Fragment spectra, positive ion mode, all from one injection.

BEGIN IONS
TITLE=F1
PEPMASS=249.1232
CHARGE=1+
188.094 4
189.103 2
203.119 7 C12H15N2O+
216.089 7
217.096 5 C12H13N2O2+
231.113 100 C13H15N2O2+
234.144 6
249.124 76 precursor
END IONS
Ion C13H17N2O3+, likely [M+H]+ of C13H16N2O3; structure open. Estimated probability 0.90. RT = 187 s.
Chance of each structure for C13H16N2O3 [M+H]+: Cc1c(N)c(O)c2c(C)c3n(c2c1O)CCC3O: 5%; Cc1c(CO)c2c(n1C)C(=O)C=C(N(C)C)C2=O: 5%; CC1=C(N2CC2)C(=O)C(CCO)=C(N2CC2)C1=O: 3%; none of these: 87%

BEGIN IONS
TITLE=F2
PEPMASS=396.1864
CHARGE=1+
82.066 4
84.081 4
100.076 29 C5H10NO+
102.092 10 C5H12NO+
117.055 46 C5H9O3+
128.071 50 C6H10NO2+
130.086 3
174.112 2
190.107 10 C8H16NO4+
216.123 7 C10H18NO4+
218.138 11 C10H20NO4+
234.133 100 C10H20NO5+
262.128 94 C11H20NO6+
276.144 2
322.186 3
350.181 63 C15H28NO8+
396.185 58 precursor
END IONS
Composition C16H30NO10+; not identified further. Likely class: Carboxylic acids and derivatives. Estimated probability 0.99. RT = 187 s

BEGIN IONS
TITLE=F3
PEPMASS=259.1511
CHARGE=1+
151.072 22
165.088 100 C6H9N6+
195.099 46 C7H11N6O+
227.125 13 C8H15N6O2+
END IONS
Ion C9H19N6O3+, likely [M+H]+ of C9H18N6O3; structure open. Likely class: Triazines. Estimated probability 0.97. RT = 188 s.
Chance of each structure for C9H18N6O3 [M+H]+: COCNc1nc(NCOC)nc(NCOC)n1: 45%; COCNc1nc(N)nc(N(COC)COC)n1: 24%; none of these: 31%

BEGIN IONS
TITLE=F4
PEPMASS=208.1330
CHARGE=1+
75.045 1 C3H7O2+
80.050 1 C5H6N+
84.960 10
88.076 1 C4H10NO+
91.055 20 C7H7+
94.066 2 C6H8N+
97.065 3 C6H9O+
102.971 2
115.076 12 C6H11O2+
116.071 4 C5H10NO2+
117.091 1 C6H13O2+
120.081 1 C8H10N+
120.981 1
121.089 1
125.986 2
134.096 3 C9H12N+
135.104 2
138.055 2 C7H8NO2+
138.091 1
143.997 4
148.075 2 C9H10NO+
148.112 11 C10H14N+
162.055 1
162.090 2
162.127 2 C11H16N+
166.086 1 C9H12NO2+
172.075 1
176.071 2
176.107 21 C11H14NO+
180.102 1 C10H14NO2+
190.085 4
190.122 5 C12H16NO+
191.081 1
191.127 1
194.027 1
208.133 100 precursor
END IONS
Composition C12H18NO2+; not identified further. Estimated probability 0.99. RT = 193 s

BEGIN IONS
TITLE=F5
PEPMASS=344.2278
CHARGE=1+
87.045 3
89.060 100 C4H9O2+
133.086 71 C6H13O3+
177.112 16 C8H17O4+
221.138 3
239.149 4
283.175 3
327.201 33 C14H31O8+
END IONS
Best structure, with high confidence: heptaethylene glycol, OCCOCCOCCOCCOCCOCCOCCO (C14H30O8, [M+NH4]+). Likely class: Organooxygen compounds. Estimated probability 0.96. RT = 195 s.
Chance of each structure for C14H30O8 [M+NH4]+: heptaethylene glycol, OCCOCCOCCOCCOCCOCCOCCO: 96%; none of these: 4%

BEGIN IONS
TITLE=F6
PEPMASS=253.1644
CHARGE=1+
89.060 73 C4H9O2+
103.076 100 C5H11O2+
133.086 34 C6H13O3+
147.102 17 C7H15O3+
177.112 4
209.139 2
221.093 2
221.128 3
235.145 4
END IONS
Composition C11H25O6+; not identified further. Likely class: Organooxygen compounds. Estimated probability 1.00. RT = 197 s

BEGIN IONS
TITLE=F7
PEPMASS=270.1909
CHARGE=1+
89.060 65 C4H9O2+
103.076 100 C5H11O2+
133.086 45 C6H13O3+
147.102 28 C7H15O3+
165.112 3
177.112 7 C8H17O4+
209.138 4 C9H21O5+
253.164 66 C11H25O6+
END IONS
Best structure, with high confidence: 2,5,8,11,14-Pentaoxahexadecan-16-ol, COCCOCCOCCOCCOCCO (C11H24O6, [M+NH4]+). Likely class: Organooxygen compounds. Estimated probability 0.95. RT = 203 s.
Chance of each structure for C11H24O6 [M+NH4]+: 2,5,8,11,14-Pentaoxahexadecan-16-ol, COCCOCCOCCOCCOCCO: 95%; none of these: 5%

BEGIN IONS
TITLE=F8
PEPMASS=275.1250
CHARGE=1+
93.034 3
125.060 2
134.046 3
151.073 100 C7H12NaO2+
163.072 100 C8H12NaO2+
165.088 23 C8H14NaO2+
177.088 13 C9H14NaO2+
181.083 16 C8H14NaO3+
195.099 25 C9H16NaO3+
207.099 6 C10H16NaO3+
213.109 4
225.109 24 C10H18NaO4+
239.125 11
243.119 2
257.134 3
275.125 21 precursor
END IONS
Composition C14H20NaO4+; not identified further. This ion alone may not settle the call. Estimated probability 0.92. RT = 203 s

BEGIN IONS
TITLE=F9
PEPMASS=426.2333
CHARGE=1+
82.066 2
86.061 3 C4H8NO+
88.076 2
100.076 2 C5H10NO+
101.060 1
102.055 1
112.076 3 C6H10NO+
114.092 1
117.055 17 C5H9O3+
130.086 1
138.092 1
146.081 6 C6H12NO3+
160.097 51 C7H14NO3+
172.097 5 C8H14NO3+
186.113 5 C9H16NO3+
190.107 2
204.123 2 C9H18NO4+
210.112 1
248.113 5 C10H18NO6+
248.149 2
260.149 1
274.128 1
278.160 4 C12H24NO6+
292.139 1
304.175 5 C14H26NO6+
306.155 7 C13H24NO7+
322.186 3 C14H28NO7+
332.170 5 C15H26NO7+
336.202 6 C15H30NO7+
350.181 6 C15H28NO8+
391.140 1
408.223 5 C18H34NO9+
409.153 1
426.233 100 precursor
END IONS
Ion formula probably C18H36NO10+. Estimated probability 0.75. RT = 208 s

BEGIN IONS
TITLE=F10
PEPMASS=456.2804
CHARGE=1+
86.061 3 C4H8NO+
100.076 2
112.076 1
117.055 13 C5H9O3+
127.039 1
146.081 6 C6H12NO3+
158.117 1
160.097 58 C7H14NO3+
172.097 3 C8H14NO3+
186.113 4 C9H16NO3+
190.108 2 C8H16NO4+
204.123 3 C9H18NO4+
248.149 2
278.160 7 C12H24NO6+
304.175 5
322.186 11 C14H28NO7+
362.216 2
366.249 3 C17H36NO7+
380.228 4 C17H34NO8+
421.152 2
438.270 3 C20H40NO9+
456.281 100 precursor
END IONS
Ion formula probably C20H42NO10+. Estimated probability 0.80. RT = 210 s

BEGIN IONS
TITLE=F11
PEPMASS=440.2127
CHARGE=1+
82.066 6 C5H8N+
84.081 5 C5H10N+
100.076 30 C5H10NO+
102.092 12 C5H12NO+
112.076 3
117.055 79 C5H9O3+
126.091 2
128.071 47 C6H10NO2+
130.086 4 C6H12NO2+
146.081 4 C6H12NO3+
160.097 18 C7H14NO3+
161.081 3
172.097 4 C8H14NO3+
174.113 5 C8H16NO3+
188.128 2
190.107 14 C8H16NO4+
216.123 5 C10H18NO4+
218.103 11 C9H16NO5+
218.138 14 C10H20NO4+
234.133 62 C10H20NO5+
246.133 3
260.149 6 C12H22NO5+
262.128 60 C11H20NO6+
262.164 6
278.160 18 C12H24NO6+
292.139 5 C12H22NO7+
306.155 32 C13H24NO7+
318.155 5 C14H24NO7+
332.170 2
334.187 2
350.181 5 C15H28NO8+
366.212 8 C16H32NO8+
394.207 75 C17H32NO9+
422.201 3
422.274 3
440.211 100 precursor
END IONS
Ion C18H34NO11+, likely [M+H]+ of C18H33NO11; structure open. Likely class: Carboxylic acids and derivatives. Estimated probability 0.91. RT = 211 s

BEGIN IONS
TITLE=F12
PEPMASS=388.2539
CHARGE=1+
87.045 4
89.060 100 C4H9O2+
133.086 72 C6H13O3+
177.112 19 C8H17O4+
221.138 3
283.175 3
327.201 3
371.228 25 C16H35O9+
END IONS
Best structure, with high confidence: Octaethylene glycol, OCCOCCOCCOCCOCCOCCOCCOCCO (C16H34O9, [M+NH4]+). Likely class: Organooxygen compounds. Estimated probability 0.91. RT = 212 s.
Chance of each structure for C16H34O9 [M+NH4]+: Octaethylene glycol, OCCOCCOCCOCCOCCOCCOCCOCCO: 91%; none of these: 9%

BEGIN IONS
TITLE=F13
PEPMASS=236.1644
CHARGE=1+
84.081 2
91.055 67 C7H7+
101.060 58 C5H9O2+
113.060 4 C6H9O2+
126.055 2
136.112 1
138.055 3 C7H8NO2+
144.102 16 C7H14NO2+
162.091 1
176.070 1
176.106 2
187.097 3
190.122 2
204.102 3
218.079 2
218.116 5
218.153 3
236.164 100 precursor
END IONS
Composition C14H22NO2+; not identified further. Estimated probability 0.99. RT = 213 s.
Chance of each structure: benzyl-(4-methoxy-4-oxobutyl)-dimethylazanium, COC(=O)CCC[N+](C)(C)Cc1ccccc1 as [M]+: 24%; 5-(1-phenylpropan-2-ylamino)pentanoic acid, CC(Cc1ccccc1)NCCCCC(=O)O as [M+H]+: 5%; none of these: 71%

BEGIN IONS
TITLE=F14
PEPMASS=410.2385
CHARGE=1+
84.081 2
86.060 3
101.060 96 C5H9O2+
112.076 10 C6H10NO+
113.060 3
117.055 13 C5H9O3+
128.071 2
130.086 2
139.073 4
146.081 4 C6H12NO3+
151.073 2
160.097 23 C7H14NO3+
174.113 2
186.113 3
188.128 2
204.123 3
230.138 4
232.119 4
232.154 21 C11H22NO4+
258.133 5
260.149 6 C12H22NO5+
276.180 16 C13H26NO5+
278.160 4
288.182 3
302.159 3
304.176 15 C14H26NO6+
348.203 5 C16H30NO7+
350.181 3
357.133 3
375.148 5
378.212 30 C17H32NO8+
392.176 3
392.228 39 C18H34NO8+
393.120 3
393.161 5
410.241 100 precursor
END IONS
Formula only (level 4): ion C18H36NO9+; adduct uncertain. RT = 214 s

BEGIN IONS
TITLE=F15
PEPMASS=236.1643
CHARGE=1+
84.081 2
91.055 72 C7H7+
101.060 62 C5H9O2+
138.055 3
144.102 18 C7H14NO2+
148.076 2
166.086 2
176.106 2
190.086 2
190.122 2
204.102 3
204.121 4
218.080 2
218.116 5
218.151 2
236.164 100 precursor
END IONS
Composition C14H22NO2+; not identified further. Estimated probability 0.99. RT = 219 s.
Chance of each structure: benzyl-(4-methoxy-4-oxobutyl)-dimethylazanium, COC(=O)CCC[N+](C)(C)Cc1ccccc1 as [M]+: 24%; 5-(1-phenylpropan-2-ylamino)pentanoic acid, CC(Cc1ccccc1)NCCCCC(=O)O as [M+H]+: 5%; none of these: 71%

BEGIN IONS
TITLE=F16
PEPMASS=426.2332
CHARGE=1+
82.066 2
86.061 3 C4H8NO+
87.045 1
100.076 3 C5H10NO+
101.060 2 C5H9O2+
112.076 3 C6H10NO+
114.092 1
116.071 2 C5H10NO2+
117.055 13 C5H9O3+
130.086 2
139.073 2
146.081 5 C6H12NO3+
160.097 42 C7H14NO3+
172.097 4 C8H14NO3+
186.112 4 C9H16NO3+
190.107 2
204.123 1
220.118 2 C9H18NO5+
248.149 2 C11H22NO5+
260.149 1
278.160 4 C12H24NO6+
304.175 4 C14H26NO6+
306.154 7 C13H24NO7+
322.185 3
327.123 1
332.171 4 C15H26NO7+
336.201 5
345.133 2
350.181 6 C15H28NO8+
354.212 2
363.144 1
373.126 2
391.139 4
408.223 5 C18H34NO9+
409.151 4
426.234 100 precursor
END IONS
Ion formula probably C18H36NO10+. Estimated probability 0.75. RT = 221 s

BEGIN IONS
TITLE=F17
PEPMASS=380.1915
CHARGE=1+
82.066 7 C5H8N+
84.081 2
86.061 6 C4H8NO+
87.045 3
97.065 5 C6H9O+
98.060 2
100.076 5 C5H10NO+
115.076 5 C6H11O2+
117.055 41 C5H9O3+
130.087 3
144.102 3
146.081 15 C6H12NO3+
160.097 8 C7H14NO3+
172.097 22 C8H14NO3+
174.113 14 C8H16NO3+
190.107 7 C8H16NO4+
216.123 2
246.134 74 C11H20NO5+
290.160 10 C13H24NO6+
306.155 100 C13H24NO7+
345.134 2
348.157 3
362.166 2
362.215 3
363.148 3
380.190 55 precursor
END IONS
Ion C16H30NO9+, likely [M+H]+ of C16H29NO9; structure open. Estimated probability 0.93. RT = 225 s

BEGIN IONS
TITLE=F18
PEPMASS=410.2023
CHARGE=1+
82.066 11
84.081 10
100.076 3
101.060 6 C5H9O2+
113.060 3
116.071 4
117.055 44 C5H9O3+
142.086 20
144.102 3
146.081 7
160.097 24 C7H14NO3+
186.113 2
188.128 3
190.107 9 C8H16NO4+
204.087 9 C8H14NO5+
216.123 9 C10H18NO4+
218.103 3
218.138 2
248.113 4
258.133 3
276.144 100 C12H22NO6+
278.160 3
302.160 3
350.181 17 C15H28NO8+
375.145 3
378.212 26
393.158 3
410.201 49 precursor
END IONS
Precursor ion composition C17H32NO10+; no structure assigned. RT = 230 s

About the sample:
Source given for the study: environmental samples
Mass spectrometer: Q Exactive
Preparation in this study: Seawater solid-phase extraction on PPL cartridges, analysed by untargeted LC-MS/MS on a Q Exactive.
Extract: PPL solid-phase extraction
Material: coastal sea water DOM
Dataset: Coastla Survey from Algoa Bay South Africa
